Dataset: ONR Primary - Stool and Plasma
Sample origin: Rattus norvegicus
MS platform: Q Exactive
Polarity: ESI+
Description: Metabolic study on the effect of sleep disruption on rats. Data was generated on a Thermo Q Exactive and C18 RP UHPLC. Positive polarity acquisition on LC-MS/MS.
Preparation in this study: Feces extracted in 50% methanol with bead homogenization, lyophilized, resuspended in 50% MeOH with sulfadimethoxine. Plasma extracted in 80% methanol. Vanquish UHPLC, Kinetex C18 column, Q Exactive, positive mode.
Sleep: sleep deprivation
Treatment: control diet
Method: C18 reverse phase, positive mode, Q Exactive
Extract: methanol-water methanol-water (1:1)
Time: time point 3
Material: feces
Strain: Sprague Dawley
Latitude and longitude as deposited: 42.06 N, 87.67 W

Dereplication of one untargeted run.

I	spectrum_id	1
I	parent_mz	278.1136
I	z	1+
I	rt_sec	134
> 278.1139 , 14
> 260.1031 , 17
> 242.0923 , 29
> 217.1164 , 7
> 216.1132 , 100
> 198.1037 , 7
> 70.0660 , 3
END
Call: Ion C13H16N3O4+, likely [M+H]+ of C13H15N3O4; structure open.
Peak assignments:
  198.1037 C12H12N3+
  216.1132 C12H14N3O+
  242.0923 C13H12N3O2+
  260.1031 C13H14N3O3+
  278.1139 C13H16N3O4+ precursor

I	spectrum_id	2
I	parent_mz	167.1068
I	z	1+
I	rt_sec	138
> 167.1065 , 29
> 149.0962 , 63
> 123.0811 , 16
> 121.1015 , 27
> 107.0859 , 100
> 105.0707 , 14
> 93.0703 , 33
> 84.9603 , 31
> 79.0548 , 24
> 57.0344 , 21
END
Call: The ion is C10H15O2+.
Peak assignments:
  57.0344 C3H5O+
  79.0548 C6H7+
  93.0703 C7H9+
  105.0707 C8H9+
  107.0859 C8H11+
  121.1015 C9H13+
  123.0811 C8H11O+
  149.0962 C10H13O+
  167.1065 C10H15O2+ precursor

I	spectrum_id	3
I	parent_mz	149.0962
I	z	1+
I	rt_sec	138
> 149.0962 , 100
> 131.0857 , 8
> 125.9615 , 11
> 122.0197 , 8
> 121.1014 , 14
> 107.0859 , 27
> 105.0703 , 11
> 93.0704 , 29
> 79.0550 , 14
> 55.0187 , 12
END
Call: The ion is C10H13O+.
Candidates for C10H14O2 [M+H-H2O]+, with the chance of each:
  4-cyclohexa-1,5-dien-1-ylbutanoic acid, O=C(O)CCCC1=CCCC=C1: 0.04
  other: 0.96
Peak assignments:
  55.0187 C3H3O+
  79.0550 C6H7+
  93.0704 C7H9+
  105.0703 C8H9+
  107.0859 C8H11+
  121.1014 C9H13+
  131.0857 C10H11+
  149.0962 C10H13O+ precursor

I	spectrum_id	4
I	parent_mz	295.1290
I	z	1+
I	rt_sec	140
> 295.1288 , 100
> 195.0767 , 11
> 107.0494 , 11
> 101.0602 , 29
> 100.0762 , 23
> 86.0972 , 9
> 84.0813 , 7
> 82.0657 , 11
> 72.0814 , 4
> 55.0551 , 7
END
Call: Tentative composition C14H19N2O5+.
Peak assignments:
  55.0551 C4H7+
  72.0814 C4H10N+
  82.0657 C5H8N+
  84.0813 C5H10N+
  86.0972 C5H12N+
  100.0762 C5H10NO+
  101.0602 C5H9O2+
  107.0494 C7H7O+
  195.0767 C9H11N2O3+
  295.1288 C14H19N2O5+ precursor

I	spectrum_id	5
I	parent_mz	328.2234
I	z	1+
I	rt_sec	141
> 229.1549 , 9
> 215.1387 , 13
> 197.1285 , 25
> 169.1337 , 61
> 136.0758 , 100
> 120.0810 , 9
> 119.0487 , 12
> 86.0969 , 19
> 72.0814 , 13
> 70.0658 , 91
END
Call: Ion C16H30N3O4+, likely [M+H]+ of C16H29N3O4; structure open.
Candidates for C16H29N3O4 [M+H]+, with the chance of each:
  Pro-Val-Ile, CCC(C)C(NC(=O)C(NC(=O)C1CCCN1)C(C)C)C(=O)O: 0.08
  Diprotin B, CC(C)CC(NC(=O)C1CCCN1C(=O)C(N)C(C)C)C(=O)O: 0.05
  other: 0.87
Peak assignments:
  70.0658 C4H8N+
  72.0814 C4H10N+
  86.0969 C5H12N+
  119.0487 C8H7O+
  120.0810 C8H10N+
  136.0758 C8H10NO+
  169.1337 C9H17N2O+
  197.1285 C10H17N2O2+
  215.1387 C10H19N2O3+
  229.1549 C11H21N2O3+

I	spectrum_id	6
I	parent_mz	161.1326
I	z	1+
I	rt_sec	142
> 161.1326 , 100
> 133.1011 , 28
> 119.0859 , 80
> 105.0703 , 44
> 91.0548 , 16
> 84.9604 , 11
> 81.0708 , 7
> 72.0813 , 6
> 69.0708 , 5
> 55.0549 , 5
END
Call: The ion is C12H17+.
Peak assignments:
  55.0549 C4H7+
  69.0708 C5H9+
  81.0708 C6H9+
  91.0548 C7H7+
  105.0703 C8H9+
  119.0859 C9H11+
  133.1011 C10H13+
  161.1326 C12H17+ precursor

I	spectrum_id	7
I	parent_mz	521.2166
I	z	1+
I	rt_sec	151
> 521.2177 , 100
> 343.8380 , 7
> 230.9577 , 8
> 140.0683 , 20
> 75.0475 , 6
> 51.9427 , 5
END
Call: No annotation.

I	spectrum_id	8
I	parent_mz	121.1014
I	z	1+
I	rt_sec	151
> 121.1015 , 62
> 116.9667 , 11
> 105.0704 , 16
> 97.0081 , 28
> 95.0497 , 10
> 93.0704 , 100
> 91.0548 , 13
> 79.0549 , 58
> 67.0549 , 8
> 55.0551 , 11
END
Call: The ion is C9H13+.
Peak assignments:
  55.0551 C4H7+
  67.0549 C5H7+
  79.0549 C6H7+
  91.0548 C7H7+
  93.0704 C7H9+
  105.0704 C8H9+
  121.1015 C9H13+ precursor

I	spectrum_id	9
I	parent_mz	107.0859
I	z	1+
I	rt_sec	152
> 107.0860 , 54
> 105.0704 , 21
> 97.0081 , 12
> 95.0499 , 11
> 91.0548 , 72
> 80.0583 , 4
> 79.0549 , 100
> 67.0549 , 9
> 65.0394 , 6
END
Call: The ion is C8H11+.
Candidates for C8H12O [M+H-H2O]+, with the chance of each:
  2,5-dimethylcyclohexa-2,4-dien-1-ol, CC1=CC=C(C)C(O)C1: 0.07
  1,5-dimethylcyclohexa-2,4-dien-1-ol, CC1=CC=CC(C)(O)C1: 0.06
  1,4-dimethylcyclohexa-2,4-dien-1-ol, CC1=CCC(C)(O)C=C1: 0.05
  other: 0.82
Peak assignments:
  65.0394 C5H5+
  67.0549 C5H7+
  79.0549 C6H7+
  91.0548 C7H7+
  107.0860 C8H11+ precursor

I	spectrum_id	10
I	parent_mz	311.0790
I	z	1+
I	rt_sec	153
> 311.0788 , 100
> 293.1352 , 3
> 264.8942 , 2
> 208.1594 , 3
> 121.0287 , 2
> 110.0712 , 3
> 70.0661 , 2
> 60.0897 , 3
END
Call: Not annotated.

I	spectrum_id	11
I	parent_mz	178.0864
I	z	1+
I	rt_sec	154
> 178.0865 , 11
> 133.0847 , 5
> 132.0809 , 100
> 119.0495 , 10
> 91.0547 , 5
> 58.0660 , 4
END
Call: Ion C10H12NO2+, likely [M+H]+ of C10H11NO2; structure open.
Candidates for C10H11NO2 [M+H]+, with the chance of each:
  1,2,3,4-Tetrahydroisoquinoline-3-carboxylic acid, O=C(O)C1Cc2ccccc2CN1: 0.12
  O=C(O)C1NCCc2ccccc21: 0.03
  other: 0.85
Peak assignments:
  91.0547 C7H7+
  119.0495 C8H7O+
  132.0809 C9H10N+
  178.0865 C10H12NO2+ precursor

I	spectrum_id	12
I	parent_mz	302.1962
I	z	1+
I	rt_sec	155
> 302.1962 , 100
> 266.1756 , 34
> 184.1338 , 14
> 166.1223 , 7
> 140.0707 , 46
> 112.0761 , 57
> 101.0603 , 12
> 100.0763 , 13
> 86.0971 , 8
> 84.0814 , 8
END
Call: Ion C15H28NO5+, likely [M+H]+ of C15H27NO5; structure open.
Peak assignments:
  84.0814 C5H10N+
  86.0971 C5H12N+
  100.0763 C5H10NO+
  101.0603 C5H9O2+
  112.0761 C6H10NO+
  140.0707 C7H10NO2+
  166.1223 C10H16NO+
  184.1338 C10H18NO2+
  266.1756 C15H24NO3+
  302.1962 C15H28NO5+ precursor

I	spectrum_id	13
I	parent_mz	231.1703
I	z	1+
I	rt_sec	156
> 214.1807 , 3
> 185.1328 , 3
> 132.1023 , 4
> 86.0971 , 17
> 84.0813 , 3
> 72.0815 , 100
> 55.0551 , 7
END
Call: Ion C11H23N2O3+, likely [M+H]+ of C11H22N2O3; structure open. Likely class: Carboxylic acids and derivatives.
Candidates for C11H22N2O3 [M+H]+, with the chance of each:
  Valylleucine, CC(C)CC(NC(=O)C(N)C(C)C)C(=O)O: 0.08
  ValylIsoleucine, CCC(C)C(NC(=O)C(N)C(C)C)C(=O)O: 0.05
  other: 0.87
Peak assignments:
  55.0551 C4H7+
  72.0815 C4H10N+
  86.0971 C5H12N+
  132.1023 C6H14NO2+

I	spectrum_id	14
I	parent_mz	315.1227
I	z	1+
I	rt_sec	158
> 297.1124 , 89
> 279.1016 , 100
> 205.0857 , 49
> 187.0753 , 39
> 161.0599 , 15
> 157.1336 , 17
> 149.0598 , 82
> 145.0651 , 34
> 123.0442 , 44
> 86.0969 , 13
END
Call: Level 4: C18H18O5 | [M+H]+.
Peak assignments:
  123.0442 C7H7O2+
  145.0651 C10H9O+
  149.0598 C9H9O2+
  161.0599 C10H9O2+
  187.0753 C12H11O2+
  205.0857 C12H13O3+
  279.1016 C18H15O3+
  297.1124 C18H17O4+

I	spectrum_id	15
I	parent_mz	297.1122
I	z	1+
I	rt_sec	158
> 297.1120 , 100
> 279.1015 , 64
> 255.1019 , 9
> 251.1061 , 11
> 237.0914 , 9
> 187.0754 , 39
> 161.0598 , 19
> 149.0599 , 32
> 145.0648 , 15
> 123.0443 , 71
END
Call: The ion is C18H17O4+.
Peak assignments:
  123.0443 C7H7O2+
  145.0648 C10H9O+
  149.0599 C9H9O2+
  161.0598 C10H9O2+
  187.0754 C12H11O2+
  237.0914 C16H13O2+
  255.1019 C16H15O3+
  279.1015 C18H15O3+
  297.1120 C18H17O4+ precursor

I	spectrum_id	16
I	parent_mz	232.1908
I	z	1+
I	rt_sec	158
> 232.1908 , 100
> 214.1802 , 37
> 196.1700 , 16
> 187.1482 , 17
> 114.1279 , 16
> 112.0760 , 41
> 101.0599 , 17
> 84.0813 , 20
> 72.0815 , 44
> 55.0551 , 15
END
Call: Ion C12H26NO3+, likely [M+H]+ of C12H25NO3; structure open.
Peak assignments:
  55.0551 C4H7+
  72.0815 C4H10N+
  84.0813 C5H10N+
  101.0599 C5H9O2+
  112.0760 C6H10NO+
  114.1279 C7H16N+
  196.1700 C12H22NO+
  214.1802 C12H24NO2+
  232.1908 C12H26NO3+ precursor

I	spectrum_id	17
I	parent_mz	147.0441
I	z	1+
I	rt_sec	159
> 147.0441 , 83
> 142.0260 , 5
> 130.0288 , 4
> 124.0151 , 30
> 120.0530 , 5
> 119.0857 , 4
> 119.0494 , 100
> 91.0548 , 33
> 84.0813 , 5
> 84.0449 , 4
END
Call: The ion is C9H7O2+.
Peak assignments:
  91.0548 C7H7+
  119.0494 C8H7O+
  147.0441 C9H7O2+ precursor

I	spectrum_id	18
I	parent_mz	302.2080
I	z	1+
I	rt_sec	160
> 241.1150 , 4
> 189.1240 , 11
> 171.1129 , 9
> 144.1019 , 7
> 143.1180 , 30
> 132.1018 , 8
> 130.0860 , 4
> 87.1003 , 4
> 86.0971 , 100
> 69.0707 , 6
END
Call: Ion C14H28N3O4+, likely [M+H]+ of C14H27N3O4; structure open.
Candidates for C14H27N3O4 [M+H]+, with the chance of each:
  Gly-Ile-Ile, CCC(C)C(NC(=O)C(NC(=O)CN)C(C)CC)C(=O)O: 0.17
  Gly-Leu-Ile, CCC(C)C(NC(=O)C(CC(C)C)NC(=O)CN)C(=O)O: 0.05
  Gly-Ile-Leu, CCC(C)C(NC(=O)CN)C(=O)NC(CC(C)C)C(=O)O: 0.04
  other: 0.74
Peak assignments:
  69.0707 C5H9+
  86.0971 C5H12N+
  130.0860 C6H12NO2+
  132.1018 C6H14NO2+
  143.1180 C7H15N2O+
  144.1019 C7H14NO2+
  171.1129 C8H15N2O2+
  189.1240 C8H17N2O3+

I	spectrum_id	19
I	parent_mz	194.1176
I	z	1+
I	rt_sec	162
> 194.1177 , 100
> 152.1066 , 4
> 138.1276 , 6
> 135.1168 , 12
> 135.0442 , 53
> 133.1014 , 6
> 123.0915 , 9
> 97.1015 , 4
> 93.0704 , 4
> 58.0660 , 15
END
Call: The ion is C11H16NO2+.
Candidates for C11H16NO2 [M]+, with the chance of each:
  (4-carboxyphenyl)methyl-trimethylazanium, C[N+](C)(C)Cc1ccc(C(=O)O)cc1: 0.30
  other: 0.70
Peak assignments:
  58.0660 C3H8N+
  93.0704 C7H9+
  97.1015 C7H13+
  133.1014 C10H13+
  135.0442 C8H7O2+
  135.1168 C10H15+
  138.1276 C9H16N+
  152.1066 C9H14NO+
  194.1177 C11H16NO2+ precursor

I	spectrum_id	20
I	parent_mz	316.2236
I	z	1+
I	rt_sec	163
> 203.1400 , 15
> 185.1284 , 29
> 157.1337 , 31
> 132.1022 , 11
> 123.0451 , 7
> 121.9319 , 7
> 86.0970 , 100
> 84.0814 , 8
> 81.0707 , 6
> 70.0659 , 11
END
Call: Ion C15H30N3O4+, likely [M+H]+ of C15H29N3O4; structure open.
Candidates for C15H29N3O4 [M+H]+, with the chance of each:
  Leu-Ala-Leu, CC(C)CC(N)C(=O)NC(C)C(=O)NC(CC(C)C)C(=O)O: 0.13
  other: 0.87
Peak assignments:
  70.0659 C4H8N+
  81.0707 C6H9+
  84.0814 C5H10N+
  86.0970 C5H12N+
  123.0451 C7H7O2+
  132.1022 C6H14NO2+
  157.1337 C8H17N2O+
  185.1284 C9H17N2O2+
  203.1400 C9H19N2O3+

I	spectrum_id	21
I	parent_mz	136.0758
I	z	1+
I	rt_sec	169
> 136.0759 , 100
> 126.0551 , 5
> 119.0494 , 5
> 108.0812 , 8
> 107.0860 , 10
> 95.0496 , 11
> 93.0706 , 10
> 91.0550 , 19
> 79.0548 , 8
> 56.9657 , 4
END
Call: The ion is C8H10NO+.
Peak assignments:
  79.0548 C6H7+
  91.0550 C7H7+
  93.0706 C7H9+
  95.0496 C6H7O+
  108.0812 C7H10N+
  119.0494 C8H7O+
  136.0759 C8H10NO+ precursor

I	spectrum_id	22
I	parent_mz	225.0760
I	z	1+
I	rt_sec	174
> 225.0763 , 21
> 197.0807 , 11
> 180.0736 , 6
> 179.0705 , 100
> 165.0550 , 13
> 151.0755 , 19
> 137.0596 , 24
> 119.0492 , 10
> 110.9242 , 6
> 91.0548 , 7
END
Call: Ion C11H13O5+, likely [M+H]+ of C11H12O5; structure open.
Peak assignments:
  91.0548 C7H7+
  119.0492 C8H7O+
  137.0596 C8H9O2+
  151.0755 C9H11O2+
  165.0550 C9H9O3+
  179.0705 C10H11O3+
  197.0807 C10H13O4+
  225.0763 C11H13O5+ precursor

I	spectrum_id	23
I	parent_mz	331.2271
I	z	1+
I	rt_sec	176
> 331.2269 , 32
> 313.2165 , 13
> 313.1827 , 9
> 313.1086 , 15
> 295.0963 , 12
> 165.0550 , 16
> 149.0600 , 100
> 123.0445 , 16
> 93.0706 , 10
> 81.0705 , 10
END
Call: The ion is C21H31O3+.
Candidates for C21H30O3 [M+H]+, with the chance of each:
  Bezisterim, C#CC1(O)CCC2C3C(O)C=C4CC(O)CCC4(C)C3CCC21C: 0.35
  16,17-Epoxypregnenolone, CC(=O)C12OC1CC1C3CC=C4CC(O)CCC4(C)C3CCC12C: 0.06
  Dehydroepiandrosterone acetate, CC(=O)OC1CCC2(C)C(=CCC3C4CCC(=O)C4(C)CCC32)C1: 0.05
  other: 0.54
Peak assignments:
  81.0705 C6H9+
  93.0706 C7H9+
  123.0445 C7H7O2+
  149.0600 C9H9O2+
  165.0550 C9H9O3+
  313.2165 C21H29O2+
  331.2269 C21H31O3+ precursor

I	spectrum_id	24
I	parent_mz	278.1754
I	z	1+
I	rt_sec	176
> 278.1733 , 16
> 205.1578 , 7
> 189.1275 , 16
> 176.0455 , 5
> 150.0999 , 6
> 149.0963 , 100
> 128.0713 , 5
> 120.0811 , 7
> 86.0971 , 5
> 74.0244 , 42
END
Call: The ion is C16H24NO3+.
Peak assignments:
  74.0244 C2H4NO2+
  86.0971 C5H12N+
  120.0811 C8H10N+
  128.0713 C6H10NO2+
  149.0963 C10H13O+
  189.1275 C13H17O+
  278.1733 C16H24NO3+ precursor

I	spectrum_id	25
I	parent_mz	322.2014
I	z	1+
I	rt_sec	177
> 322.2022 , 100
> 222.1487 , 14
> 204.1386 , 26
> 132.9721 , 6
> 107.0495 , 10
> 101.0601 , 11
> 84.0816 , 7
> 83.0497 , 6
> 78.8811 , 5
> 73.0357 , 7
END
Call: The ion is C18H28NO4+.
Peak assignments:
  83.0497 C5H7O+
  84.0816 C5H10N+
  101.0601 C5H9O2+
  107.0495 C7H7O+
  204.1386 C13H18NO+
  222.1487 C13H20NO2+
  322.2022 C18H28NO4+ precursor

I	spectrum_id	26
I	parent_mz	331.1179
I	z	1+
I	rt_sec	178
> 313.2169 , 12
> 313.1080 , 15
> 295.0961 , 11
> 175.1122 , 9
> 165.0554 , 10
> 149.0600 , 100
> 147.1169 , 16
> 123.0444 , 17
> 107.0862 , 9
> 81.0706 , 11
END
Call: Ion C18H19O6+, likely [M+H]+ of C18H18O6; structure open.
Peak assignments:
  81.0706 C6H9+
  107.0862 C8H11+
  123.0444 C7H7O2+
  147.1169 C11H15+
  149.0600 C9H9O2+
  165.0554 C9H9O3+
  175.1122 C12H15O+
  313.1080 C18H17O5+

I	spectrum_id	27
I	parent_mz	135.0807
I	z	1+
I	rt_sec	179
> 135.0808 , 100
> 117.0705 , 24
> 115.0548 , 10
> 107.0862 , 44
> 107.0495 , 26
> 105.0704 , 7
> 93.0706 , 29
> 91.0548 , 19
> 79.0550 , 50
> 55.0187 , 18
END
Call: The ion is C9H11O+.
Candidates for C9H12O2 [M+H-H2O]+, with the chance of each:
  3a-hydroxy-5,6,7,7a-tetrahydro-4H-inden-1-one, O=C1C=CC2(O)CCCCC12: 0.05
  7-hydroxy-3a,4,5,6,7,7a-hexahydroinden-1-one, O=C1C=CC2CCCC(O)C12: 0.03
  3-(cyclohexen-1-yl)prop-2-enoic acid, O=C(O)C=CC1=CCCCC1: 0.03
  other: 0.89
Peak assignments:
  55.0187 C3H3O+
  79.0550 C6H7+
  91.0548 C7H7+
  93.0706 C7H9+
  105.0704 C8H9+
  107.0495 C7H7O+
  107.0862 C8H11+
  117.0705 C9H9+
  135.0808 C9H11O+ precursor

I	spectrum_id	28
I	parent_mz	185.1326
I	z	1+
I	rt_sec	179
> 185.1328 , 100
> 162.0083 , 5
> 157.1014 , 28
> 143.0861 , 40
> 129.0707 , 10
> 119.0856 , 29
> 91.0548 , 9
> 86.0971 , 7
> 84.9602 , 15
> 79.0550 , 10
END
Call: Precursor ion composition C14H17+; no structure assigned.
Peak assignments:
  79.0550 C6H7+
  91.0548 C7H7+
  119.0856 C9H11+
  129.0707 C10H9+
  143.0861 C11H11+
  157.1014 C12H13+
  185.1328 C14H17+ precursor

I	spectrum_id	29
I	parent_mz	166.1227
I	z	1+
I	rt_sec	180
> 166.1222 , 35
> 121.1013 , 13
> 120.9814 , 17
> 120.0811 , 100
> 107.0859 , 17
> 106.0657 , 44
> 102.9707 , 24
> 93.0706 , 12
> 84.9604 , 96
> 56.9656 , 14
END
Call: The ion is C10H16NO+.
Peak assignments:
  93.0706 C7H9+
  106.0657 C7H8N+
  107.0859 C8H11+
  120.0811 C8H10N+
  121.1013 C9H13+
  166.1222 C10H16NO+ precursor

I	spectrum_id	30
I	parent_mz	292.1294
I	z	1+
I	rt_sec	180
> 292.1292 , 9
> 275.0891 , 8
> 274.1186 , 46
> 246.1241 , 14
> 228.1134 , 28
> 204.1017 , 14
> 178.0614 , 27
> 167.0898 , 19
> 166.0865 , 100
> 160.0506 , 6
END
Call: Ion C14H18N3O4+, likely [M+H]+ of C14H17N3O4; structure open.
Peak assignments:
  160.0506 C8H6N3O+
  166.0865 C9H12NO2+
  178.0614 C8H8N3O2+
  204.1017 C12H14NO2+
  228.1134 C13H14N3O+
  246.1241 C13H16N3O2+
  274.1186 C14H16N3O3+
  292.1292 C14H18N3O4+ precursor
